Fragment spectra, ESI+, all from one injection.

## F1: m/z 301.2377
67.054 61 C5H7+
69.070 82 C5H9+
81.070 92 C6H9+
83.086 68 C6H11+
95.086 100 C7H11+
109.101 77 C8H13+
121.101 68 C9H13+
133.101 63 C10H13+
135.117 63 C10H15+
205.195 87
Assignment: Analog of MG 16:1; mass difference -28.0313, -C2H4. That gives C17H32O4 ([M+H]+). Reads as C2H4 fewer (chain two carbons shorter). Treat the relationship as a lead only. Eluted at 6.4 min.

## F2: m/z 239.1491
55.055 8 C4H7+
57.070 8 C4H9+
67.054 11 C5H7+
69.070 14 C5H9+
81.070 22 C6H9+
83.086 11 C6H11+
89.060 100 C4H9O2+
95.086 26 C7H11+
109.101 16 C8H13+
133.086 36 C6H13O3+
Assignment: Ion formula C10H23O6+; adduct and structure open. (p = 0.98). Eluted at 6.3 min.
Possible structures for C10H22O6 [M+H]+ (probability): pentaethylene glycol, OCCOCCOCCOCCOCCO 0.30; something else 0.70

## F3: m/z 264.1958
93.057 2
108.081 2
120.044 2
137.047 54 C7H7NO2+•
152.071 100 C8H10NO2+
264.196 93 C16H26NO2+ precursor
Assignment: Likely formula C16H25NO2 ([M+H]+, ion C16H26NO2+). Class: Benzene and substituted derivatives. (p = 0.99). Eluted at 6.6 min.
Possible structures for C16H25NO2 [M+H]+ (probability): 2-ethylhexyl 4-(methylamino)benzoate, CCCCC(CC)COC(=O)c1ccc(NC)cc1 0.30; octan-2-yl 4-(methylamino)benzoate, CCCCCCC(C)OC(=O)c1ccc(NC)cc1 0.08; something else 0.62

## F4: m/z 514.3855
83.060 21 C4H7N2+
84.044 100 C4H6NO+
86.096 23 C5H12N+
101.071 17 C4H9N2O+
129.066 63 C5H9N2O2+
197.129 16 C10H17N2O2+
237.222 18 C16H29O+
243.134 17 C11H19N2O4+
254.248 81 C16H32NO+
272.258 96 C16H34NO2+
Assignment: Likely formula C27H51N3O6 ([M+H]+, ion C27H52N3O6+). Class: Carboxylic acids and derivatives. (p = 0.99). Eluted at 6.3 min.
Possible structures for C27H51N3O6 [M+H]+ (probability): CCCCCCCCCCCCCC(O)CC(=O)NC(CCC(N)=O)C(=O)NC(CC(C)C)C(=O)O (in silico) 0.12; CCCCCCCCCCCCCC(O)CC(=O)NC(CCC(N)=O)C(=O)NC(C(=O)O)C(C)CC (in silico) 0.09; something else 0.79

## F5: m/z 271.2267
55.055 26 C4H7+
67.054 35 C5H7+
69.070 48 C5H9+
81.070 74 C6H9+
83.086 62 C6H11+
95.086 100 C7H11+
97.101 44 C7H13+
109.101 70 C8H13+
123.117 34 C9H15+
257.211 50 C15H29O3+
Assignment: Ion formula C16H31O3+; adduct and structure open. Class: Fatty Acyls. (p = 1.00). Eluted at 6.3 min.

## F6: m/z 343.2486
69.070 27 C5H9+
81.070 31 C6H9+
93.070 20 C7H9+
95.086 36 C7H11+
111.044 58 C6H7O2+
121.101 23 C9H13+
223.206 52 C15H27O+
251.201 34 C16H27O2+
279.196 72 C17H27O3+
297.206 100 C17H29O4+
Assignment: Likely formula C19H34O5 ([M+H]+, ion C19H35O5+). Class: Fatty Acyls. (p = 0.96). Eluted at 6.5 min.

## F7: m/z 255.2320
55.055 50 C4H7+
57.070 70 C4H9+
69.070 100 C5H9+
81.070 68 C6H9+
83.086 81 C6H11+
95.086 74 C7H11+
97.101 44 C7H13+
109.101 47 C8H13+
135.117 54 C10H15+
205.195 68 C15H25+
Assignment: Ion formula C16H31O2+; adduct and structure open. Class: Fatty Acyls. (p = 1.00). Eluted at 6.2 min.

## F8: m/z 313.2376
67.054 30 C5H7+
69.070 43 C5H9+
81.070 48 C6H9+
93.070 42 C7H9+
95.086 51 C7H11+
107.086 33 C8H11+
121.101 51 C9H13+
135.117 34 C10H15+
263.201 100 C17H27O2+
299.222 63
Assignment: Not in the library, but it fragments like Acaranoic acid (CCCCCCCCCCC1CC(C(=O)O)C(C)C(=O)O1) offset by +14.0157 = +CH2. That gives C18H32O4 ([M+H]+). The formula is firmer than the structure. Eluted at 6.4 min.

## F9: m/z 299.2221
67.054 43 C5H7+
69.070 55 C5H9+
81.070 62 C6H9+
83.086 52 C6H11+
93.070 61 C7H9+
95.086 59 C7H11+
107.086 41 C8H11+
121.101 69 C9H13+
263.201 100 C17H27O2+
299.222 53 C17H31O4+ precursor
Assignment: Ion formula C17H31O4+; adduct and structure open. (p = 1.00). Eluted at 6.5 min.

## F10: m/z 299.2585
55.055 28 C4H7+
57.070 38 C4H9+
67.054 36 C5H7+
69.070 56 C5H9+
81.070 76 C6H9+
83.086 68 C6H11+
95.086 100 C7H11+
97.101 52 C7H13+
109.101 63 C8H13+
123.117 31 C9H15+
Assignment: Ion formula C18H35O3+; adduct and structure open. Class: Fatty Acyls. (p = 1.00). Eluted at 6.6 min.

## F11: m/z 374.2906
67.054 29 C5H7+
81.070 52 C6H9+
95.086 45 C7H11+
109.101 30 C8H13+
136.062 37
275.201 48 C18H27O2+
279.232 47 C18H31O2+
293.211 100 C18H29O3+
325.238 25 C19H33O4+
374.292 72 C20H40NO5+ precursor
Assignment: Likely formula C20H36O5 ([M+NH4]+, ion C20H40NO5+). (p = 0.96). Eluted at 6.3 min.

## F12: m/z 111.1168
55.055 20 C4H7+
68.050 6
69.070 100 C5H9+
83.085 4
87.004 19
88.004 15
88.023 4
94.029 5
97.010 11
99.013 7
Assignment: Ion formula C8H15+; adduct and structure open. (p = 0.99). Eluted at 6.5 min.

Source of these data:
Source: Bacillus licheniformis
Acquired on: Q Exactive Plus
Preparation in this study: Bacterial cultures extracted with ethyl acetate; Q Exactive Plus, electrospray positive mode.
Sample metadata: extract: ethyl acetate; material: bacterial culture extract from marine coral isolate; method: Q Exactive Plus, positive ESI
Project: 18 Bacterial Strains 03092020
